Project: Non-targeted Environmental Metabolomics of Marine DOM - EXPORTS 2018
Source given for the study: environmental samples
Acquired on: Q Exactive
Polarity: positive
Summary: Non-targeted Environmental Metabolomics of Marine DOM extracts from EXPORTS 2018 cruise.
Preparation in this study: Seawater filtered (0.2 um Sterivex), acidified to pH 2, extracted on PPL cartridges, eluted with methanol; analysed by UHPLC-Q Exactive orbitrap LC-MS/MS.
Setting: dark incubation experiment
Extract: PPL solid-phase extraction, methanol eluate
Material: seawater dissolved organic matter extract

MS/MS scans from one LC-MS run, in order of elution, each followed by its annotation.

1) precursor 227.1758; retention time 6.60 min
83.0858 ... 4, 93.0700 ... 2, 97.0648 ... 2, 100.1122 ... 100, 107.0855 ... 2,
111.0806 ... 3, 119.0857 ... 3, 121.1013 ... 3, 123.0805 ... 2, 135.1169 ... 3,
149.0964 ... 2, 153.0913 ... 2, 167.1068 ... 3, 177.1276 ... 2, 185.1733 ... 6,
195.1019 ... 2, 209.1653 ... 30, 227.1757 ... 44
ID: The ion is C12H23N2O2+.
Peaks: 227.1757 C12H23N2O2+ precursor; 209.1653 C12H21N2O+; 100.1122 C6H14N+; 83.0858 C6H11+

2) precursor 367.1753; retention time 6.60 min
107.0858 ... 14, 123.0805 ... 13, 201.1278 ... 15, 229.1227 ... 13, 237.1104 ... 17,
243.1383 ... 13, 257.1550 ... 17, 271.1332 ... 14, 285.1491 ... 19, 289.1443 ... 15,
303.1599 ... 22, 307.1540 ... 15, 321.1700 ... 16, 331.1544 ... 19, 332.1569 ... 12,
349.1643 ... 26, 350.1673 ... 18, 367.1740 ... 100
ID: Best ion formula, uncertain: C19H27O7+.
Peaks: 367.1740 C19H27O7+ precursor; 349.1643 C19H25O6+; 331.1544 C19H23O5+; 321.1700 C18H25O5+; 307.1540 C17H23O5+; 303.1599 C18H23O4+; 289.1443 C17H21O4+; 285.1491 C18H21O3+; 271.1332 C17H19O3+; 243.1383 C16H19O2+; 229.1227 C15H17O2+; 201.1278 C14H17O+; 107.0858 C8H11+

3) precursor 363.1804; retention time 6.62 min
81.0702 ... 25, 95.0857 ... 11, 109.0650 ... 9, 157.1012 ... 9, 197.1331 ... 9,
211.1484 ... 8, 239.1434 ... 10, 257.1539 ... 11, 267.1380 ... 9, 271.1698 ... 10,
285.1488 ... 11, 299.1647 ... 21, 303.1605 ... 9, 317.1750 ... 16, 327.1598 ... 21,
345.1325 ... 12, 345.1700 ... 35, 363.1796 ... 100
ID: The ion is C20H27O6+.
Peaks: 363.1796 C20H27O6+ precursor; 345.1700 C20H25O5+; 327.1598 C20H23O4+; 317.1750 C19H25O4+; 299.1647 C19H23O3+; 285.1488 C18H21O3+; 271.1698 C18H23O2+; 267.1380 C18H19O2+; 257.1539 C17H21O2+; 239.1434 C17H19O+; 211.1484 C16H19+; 197.1331 C15H17+; 157.1012 C12H13+; 109.0650 C7H9O+; 95.0857 C7H11+; 81.0702 C6H9+

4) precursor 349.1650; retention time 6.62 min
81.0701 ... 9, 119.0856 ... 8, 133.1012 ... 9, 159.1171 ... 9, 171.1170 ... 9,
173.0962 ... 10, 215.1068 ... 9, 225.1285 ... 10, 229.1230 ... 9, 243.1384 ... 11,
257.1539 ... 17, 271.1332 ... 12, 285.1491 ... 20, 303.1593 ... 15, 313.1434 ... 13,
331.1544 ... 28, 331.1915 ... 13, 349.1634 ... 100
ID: The ion is C19H25O6+.
Peaks: 349.1634 C19H25O6+ precursor; 331.1544 C19H23O5+; 313.1434 C19H21O4+; 303.1593 C18H23O4+; 285.1491 C18H21O3+; 271.1332 C17H19O3+; 257.1539 C17H21O2+; 243.1384 C16H19O2+; 229.1230 C15H17O2+; 225.1285 C16H17O+; 215.1068 C14H15O2+; 173.0962 C12H13O+; 171.1170 C13H15+; 159.1171 C12H15+; 133.1012 C10H13+; 119.0856 C9H11+; 81.0701 C6H9+

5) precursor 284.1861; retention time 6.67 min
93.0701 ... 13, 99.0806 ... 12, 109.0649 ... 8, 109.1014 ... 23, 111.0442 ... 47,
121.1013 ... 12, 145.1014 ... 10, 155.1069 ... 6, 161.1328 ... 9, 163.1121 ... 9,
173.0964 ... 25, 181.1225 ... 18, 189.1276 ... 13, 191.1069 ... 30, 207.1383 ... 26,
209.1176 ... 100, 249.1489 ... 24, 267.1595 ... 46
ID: Likely formula C15H22O4 ([M+NH4]+, ion C15H26NO4+).
Peaks: 267.1595 C15H23O4+; 249.1489 C15H21O3+; 209.1176 C12H17O3+; 207.1383 C13H19O2+; 191.1069 C12H15O2+; 189.1276 C13H17O+; 181.1225 C11H17O2+; 173.0964 C12H13O+; 163.1121 C11H15O+; 161.1328 C12H17+; 155.1069 C9H15O2+; 145.1014 C11H13+; 121.1013 C9H13+; 111.0442 C6H7O2+; 109.1014 C8H13+; 109.0649 C7H9O+; 99.0806 C6H11O+; 93.0701 C7H9+
